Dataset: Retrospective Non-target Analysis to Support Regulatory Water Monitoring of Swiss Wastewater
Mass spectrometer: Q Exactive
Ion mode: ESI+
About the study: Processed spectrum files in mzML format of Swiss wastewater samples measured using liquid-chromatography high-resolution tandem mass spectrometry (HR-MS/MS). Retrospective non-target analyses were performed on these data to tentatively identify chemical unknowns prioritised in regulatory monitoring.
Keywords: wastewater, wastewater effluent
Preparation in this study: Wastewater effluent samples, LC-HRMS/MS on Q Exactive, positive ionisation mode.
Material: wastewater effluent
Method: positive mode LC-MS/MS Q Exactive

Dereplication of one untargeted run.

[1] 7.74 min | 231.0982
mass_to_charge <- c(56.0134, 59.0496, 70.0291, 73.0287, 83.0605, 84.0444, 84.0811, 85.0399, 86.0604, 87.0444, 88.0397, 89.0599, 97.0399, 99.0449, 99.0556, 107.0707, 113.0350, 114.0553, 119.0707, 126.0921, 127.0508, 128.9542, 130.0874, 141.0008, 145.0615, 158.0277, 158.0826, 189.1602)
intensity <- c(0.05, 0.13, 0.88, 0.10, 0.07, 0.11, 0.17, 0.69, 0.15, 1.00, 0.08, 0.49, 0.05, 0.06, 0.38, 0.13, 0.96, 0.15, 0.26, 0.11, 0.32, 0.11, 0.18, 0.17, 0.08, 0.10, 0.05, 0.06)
assignment <- c("C2H2NO+", "C3H7O+", "C3H4NO+", "C3H5O2+", "C4H7N2+", "C4H6NO+", "C5H10N+", "C3H5N2O+", "C4H8NO+", "C4H7O2+", "C3H6NO2+", "C4H9O2+", "C4H5N2O+", "C5H7O2+", "C4H7N2O+", "C4H11O3+", "C4H5N2O2+", "C5H8NO2+", "C5H11O3+", "C7H12NO+", "C5H7N2O2+", NA, "C6H12NO2+", NA, "C5H9N2O3+ (C4H6O2 lost)", NA, "C7H12NO3+ (C2H3NO2 lost)", NA)
-> Ion formula C9H15N2O5+; adduct and structure open.

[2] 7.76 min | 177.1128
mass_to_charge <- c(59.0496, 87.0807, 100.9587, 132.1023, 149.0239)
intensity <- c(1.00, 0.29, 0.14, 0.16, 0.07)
assignment <- c("C3H7O+", "C5H11O+ (C3H6O3 lost)", NA, NA, NA)
-> Likely formula C8H16O4 ([M+H]+, ion C8H17O4+).
Chance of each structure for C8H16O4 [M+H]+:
  1-ethoxypropan-2-yl ethyl carbonate, CCOCC(C)OC(=O)OCC (0.10)
  not listed (0.90)

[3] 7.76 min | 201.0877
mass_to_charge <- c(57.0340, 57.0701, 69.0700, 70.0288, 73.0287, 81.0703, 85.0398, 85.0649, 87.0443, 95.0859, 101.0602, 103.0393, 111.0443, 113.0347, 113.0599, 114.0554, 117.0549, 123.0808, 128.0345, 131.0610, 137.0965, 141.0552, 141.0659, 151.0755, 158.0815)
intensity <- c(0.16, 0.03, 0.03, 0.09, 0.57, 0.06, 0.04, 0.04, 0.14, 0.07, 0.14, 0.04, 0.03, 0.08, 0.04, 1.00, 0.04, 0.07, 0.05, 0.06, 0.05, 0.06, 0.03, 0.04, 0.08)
assignment <- c("C3H5O+", NA, NA, "C3H4NO+", "C3H5O2+", "C6H9+", "C3H5N2O+", NA, "C4H7O2+", "C7H11+", "C5H9O2+", "C4H7O3+ (C4H6N2O lost)", NA, "C4H5N2O2+ (C4H8O2 lost)", NA, "C5H8NO2+ (C3H5NO2 lost)", "C5H9O3+ (C3H4N2O lost)", NA, "C5H6NO3+ (C3H7NO lost)", NA, NA, "C7H9O3+ (CH4N2O lost)", NA, NA, "C7H12NO3+ (HNCO lost)")
-> Ion formula C8H13N2O4+; adduct and structure open.
